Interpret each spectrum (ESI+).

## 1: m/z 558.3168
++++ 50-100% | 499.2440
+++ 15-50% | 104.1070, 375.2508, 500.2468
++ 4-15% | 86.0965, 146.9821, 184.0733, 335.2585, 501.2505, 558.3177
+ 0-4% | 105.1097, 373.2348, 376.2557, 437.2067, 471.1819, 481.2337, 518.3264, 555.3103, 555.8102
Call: Lipid PC 18:1 (C26H50NO8P, [M+Na]+); chains and positions are not fixed. Observed at 5.4 min.
Fragment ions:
499.2440: C23H41NaO8P+ loss of C3H9N
375.2508: C21H36NaO4+
335.2585: C21H35O3+
146.9821: C2H5NaO4P+
104.1070: C5H14NO+
86.0965: C5H12N+

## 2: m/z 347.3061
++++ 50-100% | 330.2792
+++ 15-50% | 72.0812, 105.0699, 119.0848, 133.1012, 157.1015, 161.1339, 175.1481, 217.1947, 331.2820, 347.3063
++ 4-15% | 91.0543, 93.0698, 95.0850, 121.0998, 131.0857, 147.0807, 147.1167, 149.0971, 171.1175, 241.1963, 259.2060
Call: Ion formula C22H39N2O+; adduct and structure open. Observed at 5.3 min.
Fragment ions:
347.3063: C22H39N2O+ precursor
330.2792: C22H36NO+ loss of NH3
259.2060: C18H27O+ loss of C4H12N2
217.1947: C16H25+
175.1481: C13H19+
171.1175: C13H15+
157.1015: C12H13+
149.0971: C10H13O+
147.1167: C11H15+
147.0807: C10H11O+
133.1012: C10H13+
131.0857: C10H11+
119.0848: C9H11+
105.0699: C8H9+
95.0850: C7H11+
93.0698: C7H9+
91.0543: C7H7+
72.0812: C4H10N+

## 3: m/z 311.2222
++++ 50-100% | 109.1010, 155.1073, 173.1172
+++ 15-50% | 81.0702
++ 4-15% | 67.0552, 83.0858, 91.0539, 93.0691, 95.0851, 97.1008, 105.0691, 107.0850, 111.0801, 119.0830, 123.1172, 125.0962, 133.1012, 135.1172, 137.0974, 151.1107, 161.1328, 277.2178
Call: Ion formula C18H31O4+; adduct and structure open. Observed at 5.2 min.
Fragment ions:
173.1172: C9H17O3+
161.1328: C12H17+
155.1073: C9H15O2+
135.1172: C10H15+
133.1012: C10H13+
125.0962: C8H13O+
123.1172: C9H15+
111.0801: C7H11O+
109.1010: C8H13+
107.0850: C8H11+
105.0691: C8H9+
97.1008: C7H13+
95.0851: C7H11+
93.0691: C7H9+
91.0539: C7H7+
83.0858: C6H11+
81.0702: C6H9+
67.0552: C5H7+

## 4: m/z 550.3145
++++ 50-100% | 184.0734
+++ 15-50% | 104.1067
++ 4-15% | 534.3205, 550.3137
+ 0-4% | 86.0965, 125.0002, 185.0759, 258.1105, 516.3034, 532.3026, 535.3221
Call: Ion C26H49NO9P+, likely [M+H]+ of C26H48NO9P; structure open. Class: Glycerophospholipids. Observed at 4.7 min.
Fragment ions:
550.3137: C26H49NO9P+ precursor
104.1067: C5H14NO+

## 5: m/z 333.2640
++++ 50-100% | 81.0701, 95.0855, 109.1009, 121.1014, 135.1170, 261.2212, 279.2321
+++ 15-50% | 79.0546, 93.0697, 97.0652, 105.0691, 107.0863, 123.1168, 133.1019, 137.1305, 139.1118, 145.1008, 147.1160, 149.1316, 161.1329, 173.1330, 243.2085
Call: Ion C18H37O5+, likely [M+H]+ of C18H36O5; structure open. Class: Fatty Acyls. Observed at 4.7 min.
Fragment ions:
279.2321: C18H31O2+ loss of 3 H2O
261.2212: C18H29O+ loss of H8O4
173.1330: C13H17+
161.1329: C12H17+
149.1316: C11H17+
147.1160: C11H15+
145.1008: C11H13+
139.1118: C9H15O+
135.1170: C10H15+
133.1019: C10H13+
123.1168: C9H15+
121.1014: C9H13+
109.1009: C8H13+
107.0863: C8H11+
105.0691: C8H9+
97.0652: C6H9O+
95.0855: C7H11+
93.0697: C7H9+
81.0701: C6H9+
79.0546: C6H7+

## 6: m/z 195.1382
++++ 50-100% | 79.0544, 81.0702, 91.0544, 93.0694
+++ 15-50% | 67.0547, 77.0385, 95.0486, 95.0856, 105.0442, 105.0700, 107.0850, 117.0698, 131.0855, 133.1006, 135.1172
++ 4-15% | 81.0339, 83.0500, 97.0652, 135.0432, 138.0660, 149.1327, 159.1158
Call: Ion formula C12H19O2+; adduct and structure open. Observed at 4.8 min.
Fragment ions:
149.1327: C11H17+ loss of CH2O2
135.1172: C10H15+ loss of C2H4O2
133.1006: C10H13+ loss of C2H6O2
131.0855: C10H11+ loss of C2H8O2
117.0698: C9H9+ loss of C3H10O2
107.0850: C8H11+ loss of C4H8O2
105.0700: C8H9+ loss of C4H10O2
97.0652: C6H9O+ loss of C6H10O
95.0856: C7H11+
95.0486: C6H7O+
93.0694: C7H9+
91.0544: C7H7+
83.0500: C5H7O+
81.0702: C6H9+
81.0339: C5H5O+
79.0544: C6H7+
77.0385: C6H5+
67.0547: C5H7+

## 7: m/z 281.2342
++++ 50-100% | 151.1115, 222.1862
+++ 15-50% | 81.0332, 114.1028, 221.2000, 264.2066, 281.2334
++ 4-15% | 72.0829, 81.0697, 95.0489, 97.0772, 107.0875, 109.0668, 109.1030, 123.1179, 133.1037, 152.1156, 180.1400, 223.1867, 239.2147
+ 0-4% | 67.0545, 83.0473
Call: Ion C15H29N4O+, likely [M+H]+ of C15H28N4O; structure open. Observed at 4.6 min.
Fragment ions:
281.2334: C15H29N4O+ precursor
264.2066: C15H26N3O+ loss of NH3
222.1862: C14H24NO+ loss of CH5N3
151.1115: C10H15O+
114.1028: C5H12N3+
95.0489: C6H7O+
81.0697: C6H9+
81.0332: C5H5O+

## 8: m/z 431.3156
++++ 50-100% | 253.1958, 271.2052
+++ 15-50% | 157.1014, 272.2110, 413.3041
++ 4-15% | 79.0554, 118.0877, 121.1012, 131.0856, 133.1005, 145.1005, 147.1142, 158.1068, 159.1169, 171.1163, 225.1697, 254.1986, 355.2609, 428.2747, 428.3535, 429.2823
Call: Ion C27H43O4+, likely [M+H]+ of C27H42O4; structure open. Class: Steroids and steroid derivatives. Observed at 4.5 min.
Fragment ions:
413.3041: C27H41O3+ loss of H2O
271.2052: C19H27O+
253.1958: C19H25+
171.1163: C13H15+
159.1169: C12H15+
157.1014: C12H13+
145.1005: C11H13+
133.1005: C10H13+
131.0856: C10H11+
121.1012: C9H13+

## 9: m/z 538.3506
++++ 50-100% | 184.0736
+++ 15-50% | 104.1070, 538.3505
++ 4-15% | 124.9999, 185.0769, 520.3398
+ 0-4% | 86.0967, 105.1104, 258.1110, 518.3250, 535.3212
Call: Ion C26H53NO8P+, likely [M+H]+ of C26H52NO8P; structure open. Class: Glycerophospholipids. Observed at 5.5 min.
Fragment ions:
538.3505: C26H53NO8P+ precursor
520.3398: C26H51NO7P+ loss of H2O
124.9999: C2H6O4P+
104.1070: C5H14NO+

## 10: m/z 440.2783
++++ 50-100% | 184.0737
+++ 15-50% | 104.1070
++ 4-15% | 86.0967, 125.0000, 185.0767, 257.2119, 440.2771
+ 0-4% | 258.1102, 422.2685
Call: lysophosphatidylcholine; LPC 12:0; C20H42NO7P; [M+H]+. Observed at 5.4 min.
Fragment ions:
440.2771: C20H43NO7P+ precursor
257.2119: C15H29O3+
125.0000: C2H6O4P+
104.1070: C5H14NO+
86.0967: C5H12N+

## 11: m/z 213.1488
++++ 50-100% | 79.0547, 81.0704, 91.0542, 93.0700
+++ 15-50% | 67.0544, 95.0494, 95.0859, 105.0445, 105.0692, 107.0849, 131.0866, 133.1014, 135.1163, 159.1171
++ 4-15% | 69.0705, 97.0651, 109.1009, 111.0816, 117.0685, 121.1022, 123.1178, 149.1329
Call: Ion formula C12H21O3+; adduct and structure open. Observed at 4.8 min.
Chance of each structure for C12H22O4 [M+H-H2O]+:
0.13 Dodecanedioic acid, O=C(O)CCCCCCCCCCC(=O)O
0.87 not listed
Fragment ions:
159.1171: C12H15+ loss of 3 H2O
149.1329: C11H17+ loss of CH2O2 + H2O
135.1163: C10H15+ loss of C2H6O3
133.1014: C10H13+ loss of C2H8O3
131.0866: C10H11+ loss of C2H10O3
123.1178: C9H15+ loss of C3H6O3
121.1022: C9H13+ loss of C3H8O3
109.1009: C8H13+
107.0849: C8H11+
105.0692: C8H9+
97.0651: C6H9O+
95.0859: C7H11+
95.0494: C6H7O+
93.0700: C7H9+
91.0542: C7H7+
81.0704: C6H9+
79.0547: C6H7+
69.0705: C5H9+
67.0544: C5H7+

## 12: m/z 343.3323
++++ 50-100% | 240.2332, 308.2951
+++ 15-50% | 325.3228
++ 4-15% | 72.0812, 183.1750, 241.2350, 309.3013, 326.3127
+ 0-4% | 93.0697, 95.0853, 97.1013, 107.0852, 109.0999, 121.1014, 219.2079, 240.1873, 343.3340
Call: Ion C20H43N2O2+, likely [M+H]+ of C20H42N2O2; structure open. Class: Fatty Acyls. Observed at 5.3 min.
Chance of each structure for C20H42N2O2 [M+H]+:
0.04 CCCCCCCC(O)CCCCCCCC(=O)NCCCCN (in silico)
0.03 CCCCCCCCC(O)CCCCCCC(=O)NCCCCN (in silico)
0.03 CCCCCCCCCC(O)CCCCCC(=O)NCCCCN (in silico)
0.03 NCCCCNC(=O)CCCCCCCCCCCCCCCO (in silico)
0.87 not listed
Fragment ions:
343.3340: C20H43N2O2+ precursor
325.3228: C20H41N2O+ loss of H2O
308.2951: C20H38NO+ loss of H2O + NH3
240.2332: C15H30NO+
183.1750: C12H23O+
72.0812: C4H10N+

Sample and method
Source given for the study: food metagenome
MS platform: maXis
Preparation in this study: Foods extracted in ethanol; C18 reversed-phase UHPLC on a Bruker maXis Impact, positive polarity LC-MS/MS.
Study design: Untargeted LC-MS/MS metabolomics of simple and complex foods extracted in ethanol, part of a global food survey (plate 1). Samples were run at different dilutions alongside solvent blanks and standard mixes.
Material: food
Extract: ethanol
Dose: 1x dilution
Method: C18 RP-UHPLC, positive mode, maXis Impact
Study: FOOD Project - Plate 1
